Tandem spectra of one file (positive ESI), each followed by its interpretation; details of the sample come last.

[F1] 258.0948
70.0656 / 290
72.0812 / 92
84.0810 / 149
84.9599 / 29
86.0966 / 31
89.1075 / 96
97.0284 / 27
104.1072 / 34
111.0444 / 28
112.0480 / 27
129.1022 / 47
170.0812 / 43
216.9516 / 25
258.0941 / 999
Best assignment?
Composition C9H17NNaO6+; not identified further. Another ion of the same compound would help confirm this. Confidence 0.95. RT = 0.4 min.
Annotated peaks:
258.0941 = C9H17NNaO6+ (precursor)
170.0812 = C8H12NO3+ (CH5NaO3 lost)
111.0444 = C6H7O2+
104.1072 = C5H14NO+
97.0284 = C5H5O2+
86.0966 = C5H12N+
84.0810 = C5H10N+
72.0812 = C4H10N+
70.0656 = C4H8N+

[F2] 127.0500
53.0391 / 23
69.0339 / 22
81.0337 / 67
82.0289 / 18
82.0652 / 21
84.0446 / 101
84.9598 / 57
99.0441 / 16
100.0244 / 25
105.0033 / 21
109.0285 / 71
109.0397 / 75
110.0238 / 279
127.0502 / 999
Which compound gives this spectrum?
Tentative: Thymine (C5H6N2O2, [M+H]+), Cc1cnc(O)nc1O, or a close isomer. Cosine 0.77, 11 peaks. RT = 0.5 min.
Annotated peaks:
127.0502 = C5H7N2O2+ (precursor)
110.0238 = C5H4NO2+ (NH3 lost)
109.0397 = C5H5N2O+ (H2O lost)
84.0446 = C4H6NO+ (HNCO lost)
82.0289 = C4H4NO+ (CH3NO lost)

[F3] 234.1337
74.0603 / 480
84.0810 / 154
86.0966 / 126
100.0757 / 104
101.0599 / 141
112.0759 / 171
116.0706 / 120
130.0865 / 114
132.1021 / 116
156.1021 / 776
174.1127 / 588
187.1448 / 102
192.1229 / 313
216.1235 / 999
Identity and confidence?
Likely formula C10H19NO5 ([M+H]+, ion C10H20NO5+). Confidence 0.95. RT = 0.5 min.
Annotated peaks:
216.1235 = C10H18NO4+ (H2O lost)
192.1229 = C8H18NO4+ (C2H2O lost)
174.1127 = C8H16NO3+ (C2H4O2 lost)
156.1021 = C8H14NO2+ (C2H6O3 lost)
132.1021 = C6H14NO2+
130.0865 = C6H12NO2+
116.0706 = C5H10NO2+
112.0759 = C6H10NO+
101.0599 = C5H9O2+
100.0757 = C5H10NO+
86.0966 = C5H12N+
84.0810 = C5H10N+
74.0603 = C3H8NO+

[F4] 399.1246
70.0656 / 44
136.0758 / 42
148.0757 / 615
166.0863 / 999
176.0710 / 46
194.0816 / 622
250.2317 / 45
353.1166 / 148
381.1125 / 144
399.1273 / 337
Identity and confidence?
Unassigned. RT = 2.5 min

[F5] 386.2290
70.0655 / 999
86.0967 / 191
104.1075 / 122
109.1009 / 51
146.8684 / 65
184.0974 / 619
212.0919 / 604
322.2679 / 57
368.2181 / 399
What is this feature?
Tentative composition C18H32N3O6+. Confidence 0.76. RT = 2.5 min.
Annotated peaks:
368.2181 = C18H30N3O5+ (H2O lost)
212.0919 = C10H14NO4+
184.0974 = C9H14NO3+
109.1009 = C8H13+
104.1075 = C5H14NO+
86.0967 = C5H12N+
70.0655 = C4H8N+

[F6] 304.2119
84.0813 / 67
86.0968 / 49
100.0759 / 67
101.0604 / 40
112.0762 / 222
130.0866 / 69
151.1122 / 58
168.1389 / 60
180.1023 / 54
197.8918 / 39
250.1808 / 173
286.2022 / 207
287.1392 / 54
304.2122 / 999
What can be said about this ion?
Likely formula C15H29NO5 ([M+H]+, ion C15H30NO5+). Confidence 0.95. RT = 2.7 min.
Annotated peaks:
304.2122 = C15H30NO5+ (precursor)
286.2022 = C15H28NO4+ (H2O lost)
250.1808 = C15H24NO2+ (3 H2O lost)
168.1389 = C10H18NO+
151.1122 = C10H15O+
130.0866 = C6H12NO2+
112.0762 = C6H10NO+
101.0604 = C5H9O2+
100.0759 = C5H10NO+
86.0968 = C5H12N+
84.0813 = C5H10N+

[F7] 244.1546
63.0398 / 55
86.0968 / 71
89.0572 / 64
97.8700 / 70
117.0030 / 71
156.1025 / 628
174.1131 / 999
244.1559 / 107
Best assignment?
Composition C12H22NO4+; not identified further. Confidence 0.99. RT = 2.7 min.
Annotated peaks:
244.1559 = C12H22NO4+ (precursor)
174.1131 = C8H16NO3+ (C4H6O lost)
156.1025 = C8H14NO2+ (C4H8O2 lost)
86.0968 = C5H12N+

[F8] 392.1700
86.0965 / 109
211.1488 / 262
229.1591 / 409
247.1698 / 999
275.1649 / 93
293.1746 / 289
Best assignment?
Precursor ion composition C20H26NO7+; no structure assigned. RT = 2.8 min.
Annotated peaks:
293.1746 = C17H25O4+ (C3HNO3 lost)
275.1649 = C17H23O3+
247.1698 = C16H23O2+
229.1591 = C16H21O+
211.1488 = C16H19+

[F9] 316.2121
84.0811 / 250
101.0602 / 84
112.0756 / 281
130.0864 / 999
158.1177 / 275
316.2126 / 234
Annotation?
Likely formula C16H29NO5 ([M+H]+, ion C16H30NO5+). Confidence 0.71. RT = 2.8 min.
Annotated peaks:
316.2126 = C16H30NO5+ (precursor)
158.1177 = C8H16NO2+
130.0864 = C6H12NO2+
112.0756 = C6H10NO+
101.0602 = C5H9O2+
84.0811 = C5H10N+

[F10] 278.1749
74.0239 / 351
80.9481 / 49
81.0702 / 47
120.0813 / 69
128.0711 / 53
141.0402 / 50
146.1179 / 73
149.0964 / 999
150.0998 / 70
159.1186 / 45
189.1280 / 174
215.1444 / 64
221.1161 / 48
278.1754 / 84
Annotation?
Composition C16H24NO3+; not identified further. Confidence 0.99. RT = 3.0 min.
Annotated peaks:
278.1754 = C16H24NO3+ (precursor)
189.1280 = C13H17O+ (C3H7NO2 lost)
149.0964 = C10H13O+
146.1179 = C7H16NO2+
128.0711 = C6H10NO2+
120.0813 = C8H10N+
81.0702 = C6H9+
74.0239 = C2H4NO2+

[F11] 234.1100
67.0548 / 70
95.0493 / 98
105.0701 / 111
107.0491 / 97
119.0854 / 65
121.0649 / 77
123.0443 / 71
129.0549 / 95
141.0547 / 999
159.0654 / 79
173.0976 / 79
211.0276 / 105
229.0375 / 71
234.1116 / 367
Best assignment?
Composition C11H17NNaO3+; not identified further. Another ion of the same compound would help confirm this. Confidence 0.92. RT = 3.0 min.
Annotated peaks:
234.1116 = C11H17NNaO3+ (precursor)
141.0547 = C7H9O3+ (C4H8NNa lost)
129.0549 = C6H9O3+
123.0443 = C7H7O2+
121.0649 = C8H9O+
119.0854 = C9H11+
107.0491 = C7H7O+
105.0701 = C8H9+
95.0493 = C6H7O+
67.0548 = C5H7+

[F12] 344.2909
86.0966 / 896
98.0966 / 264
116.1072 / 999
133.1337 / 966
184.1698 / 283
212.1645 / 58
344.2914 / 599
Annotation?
Likely formula C18H37N3O3 ([M+H]+, ion C18H38N3O3+). Likely class: Carboxylic acids and derivatives. Confidence 0.93. RT = 3.3 min.
Annotated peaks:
344.2914 = C18H38N3O3+ (precursor)
212.1645 = C12H22NO2+
184.1698 = C11H22NO+
133.1337 = C6H17N2O+
116.1072 = C6H14NO+
98.0966 = C6H12N+
86.0966 = C5H12N+

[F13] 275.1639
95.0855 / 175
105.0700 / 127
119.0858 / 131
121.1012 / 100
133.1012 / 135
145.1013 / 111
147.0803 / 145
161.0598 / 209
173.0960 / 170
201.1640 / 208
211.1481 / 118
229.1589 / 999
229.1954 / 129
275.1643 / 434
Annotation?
Level 3: related to the [M+H]+ ion of Quadrone, CC1(C)CC23C4COC(=O)C2CCC1C3CC4=O, with +C2H2 (+26.0157 Da). That gives C17H22O3 ([M+H]+). Treat the relationship as a lead only. RT = 3.7 min.
Annotated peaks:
275.1643 = C17H23O3+ (precursor)
229.1589 = C16H21O+ (CH2O2 lost)
211.1481 = C16H19+ (CH2O2 + H2O lost)
201.1640 = C15H21+ (C2H2O3 lost)
173.0960 = C12H13O+
147.0803 = C10H11O+
145.1013 = C11H13+
133.1012 = C10H13+
121.1012 = C9H13+
119.0858 = C9H11+
105.0700 = C8H9+
95.0855 = C7H11+

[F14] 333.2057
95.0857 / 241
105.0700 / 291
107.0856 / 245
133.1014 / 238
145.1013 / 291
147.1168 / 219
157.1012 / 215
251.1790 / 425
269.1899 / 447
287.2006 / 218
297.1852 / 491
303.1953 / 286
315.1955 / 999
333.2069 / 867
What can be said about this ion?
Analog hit: 14-Hydroxy-Parthenolide | C=C1C(=O)OC2C1CCC(CO)=CCCC1(C)OC21 | [M+H]+ | delta +68.0626 | +C5H8. That gives C20H28O4 ([M+H]+). The link is tentative. RT = 3.8 min.
Annotated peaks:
333.2069 = C20H29O4+ (precursor)
315.1955 = C20H27O3+ (H2O lost)
303.1953 = C19H27O3+ (CH2O lost)
297.1852 = C20H25O2+ (2 H2O lost)
287.2006 = C19H27O2+ (CH2O2 lost)
269.1899 = C19H25O+ (CH2O2 + H2O lost)
251.1790 = C19H23+ (CH6O4 lost)
157.1012 = C12H13+
147.1168 = C11H15+
145.1013 = C11H13+
133.1014 = C10H13+
107.0856 = C8H11+
105.0700 = C8H9+

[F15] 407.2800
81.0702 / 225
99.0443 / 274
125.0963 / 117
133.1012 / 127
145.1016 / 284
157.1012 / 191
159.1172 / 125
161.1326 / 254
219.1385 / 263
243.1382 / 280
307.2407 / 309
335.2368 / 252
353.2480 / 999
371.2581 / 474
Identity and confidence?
Likely formula C24H38O5 ([M+H]+, ion C24H39O5+). Likely class: Steroids and steroid derivatives. Confidence 0.94. RT = 4.1 min.
Possible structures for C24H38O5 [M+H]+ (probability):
3-alpha-7-beta-12-keto, CC(CCC(=O)O)C1CCC2C3C(O)CC4CC(O)CCC4(C)C3CC(=O)C12C (0.13)
CC(CCC(=O)O)C1CCC2C3CCC4CC(O)CCC4(C)C3C(O)C(=O)C12C (0.11)
3alpha,9alpha-Dihydroxy-11-oxo-5beta-cholan-24-oic Acid, CC(CCC(=O)O)C1CCC2C3CCC4CC(O)CCC4(C)C3(O)C(=O)CC12C (0.05)
CC(CCC(=O)O)C1CC(=O)C2C3CCC4CC(O)CCC4(C)C3CC(O)C12C (0.03)
none of these (0.68)
Annotated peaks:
371.2581 = C24H35O3+ (2 H2O lost)
353.2480 = C24H33O2+ (3 H2O lost)
335.2368 = C24H31O+ (H8O4 lost)
219.1385 = C14H19O2+
161.1326 = C12H17+
159.1172 = C12H15+
157.1012 = C12H13+
145.1016 = C11H13+
133.1012 = C10H13+
125.0963 = C8H13O+
99.0443 = C5H7O2+
81.0702 = C6H9+

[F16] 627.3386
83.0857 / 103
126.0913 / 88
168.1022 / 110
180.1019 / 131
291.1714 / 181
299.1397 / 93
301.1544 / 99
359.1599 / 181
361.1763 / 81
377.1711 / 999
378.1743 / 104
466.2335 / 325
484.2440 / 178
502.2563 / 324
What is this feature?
Likely formula C33H46N4O8 ([M+H]+, ion C33H47N4O8+). Likely class: Tetrapyrroles and derivatives. Confidence 0.95. RT = 4.2 min.
Annotated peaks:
502.2563 = C26H36N3O7+
484.2440 = C26H34N3O6+
466.2335 = C26H32N3O5+
377.1711 = C19H25N2O6+
361.1763 = C19H25N2O5+
359.1599 = C19H23N2O5+
301.1544 = C17H21N2O3+
299.1397 = C17H19N2O3+
291.1714 = C16H23N2O3+
180.1019 = C10H14NO2+
168.1022 = C9H14NO2+
126.0913 = C7H12NO+
83.0857 = C6H11+

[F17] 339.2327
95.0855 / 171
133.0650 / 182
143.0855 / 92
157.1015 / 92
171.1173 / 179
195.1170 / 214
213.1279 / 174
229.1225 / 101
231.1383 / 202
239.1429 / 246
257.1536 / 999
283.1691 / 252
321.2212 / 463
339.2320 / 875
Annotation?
Tentative composition C23H31O2+. Confidence 0.81. RT = 4.2 min.
Annotated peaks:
339.2320 = C23H31O2+ (precursor)
321.2212 = C23H29O+ (H2O lost)
283.1691 = C19H23O2+ (C4H8 lost)
257.1536 = C17H21O2+ (C6H10 lost)
239.1429 = C17H19O+
231.1383 = C15H19O2+
229.1225 = C15H17O2+
213.1279 = C15H17O+
195.1170 = C15H15+
171.1173 = C13H15+
157.1015 = C12H13+
143.0855 = C11H11+
133.0650 = C9H9O+
95.0855 = C7H11+

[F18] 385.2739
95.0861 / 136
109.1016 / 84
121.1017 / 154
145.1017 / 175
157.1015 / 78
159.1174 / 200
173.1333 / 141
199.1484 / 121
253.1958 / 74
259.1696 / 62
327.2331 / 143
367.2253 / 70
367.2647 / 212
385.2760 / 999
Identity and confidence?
Composition C25H37O3+; not identified further. Confidence 1.00. RT = 4.7 min.
Annotated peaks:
385.2760 = C25H37O3+ (precursor)
367.2647 = C25H35O2+ (H2O lost)
327.2331 = C22H31O2+ (C3H6O lost)
259.1696 = C17H23O2+
253.1958 = C19H25+
199.1484 = C15H19+
173.1333 = C13H17+
159.1174 = C12H15+
157.1015 = C12H13+
145.1017 = C11H13+
121.1017 = C9H13+
109.1016 = C8H13+
95.0861 = C7H11+

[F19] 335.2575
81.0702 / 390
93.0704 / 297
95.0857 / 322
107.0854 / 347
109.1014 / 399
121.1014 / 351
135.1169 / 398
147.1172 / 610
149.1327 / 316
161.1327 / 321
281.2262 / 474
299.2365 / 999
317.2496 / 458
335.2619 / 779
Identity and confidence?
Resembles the [M+H-H2O]+ spectrum of aphidicolin (CC1(CO)C(O)CCC2(C)C1CCC1CC3CC12CCC3(O)CO, m/z 321.2424); the precursor differs by +CH2. That gives C21H35O3+. Suggests one more CH2 (methylated form or homolog). Treat the relationship as a lead only. RT = 4.9 min.
Annotated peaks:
335.2619 = C21H35O3+ (precursor)
299.2365 = C21H31O+ (2 H2O lost)
281.2262 = C21H29+ (3 H2O lost)
161.1327 = C12H17+
149.1327 = C11H17+
147.1172 = C11H15+
135.1169 = C10H15+
121.1014 = C9H13+
109.1014 = C8H13+
107.0854 = C8H11+
95.0857 = C7H11+
93.0704 = C7H9+
81.0702 = C6H9+

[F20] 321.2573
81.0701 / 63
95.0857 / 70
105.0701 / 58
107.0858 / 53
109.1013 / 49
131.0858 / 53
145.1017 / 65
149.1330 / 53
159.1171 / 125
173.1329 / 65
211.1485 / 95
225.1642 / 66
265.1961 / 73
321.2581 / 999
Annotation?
Composition C24H33+; not identified further. Another ion of the same compound would help confirm this. Confidence 0.96. RT = 5.1 min.
Annotated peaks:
321.2581 = C24H33+ (precursor)
265.1961 = C20H25+ (C4H8 lost)
225.1642 = C17H21+ (C7H12 lost)
211.1485 = C16H19+
173.1329 = C13H17+
159.1171 = C12H15+
149.1330 = C11H17+
145.1017 = C11H13+
131.0858 = C10H11+
109.1013 = C8H13+
107.0858 = C8H11+
105.0701 = C8H9+
95.0857 = C7H11+
81.0701 = C6H9+

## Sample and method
Sample origin: Rattus norvegicus
MS platform: Q Exactive
Preparation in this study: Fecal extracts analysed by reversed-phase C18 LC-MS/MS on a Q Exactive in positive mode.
Setting: chronic disruption of rhythms
Treatment: prebiotic diet
Material: feces
Data set: ONR Primary - Rat - fecal
Accession: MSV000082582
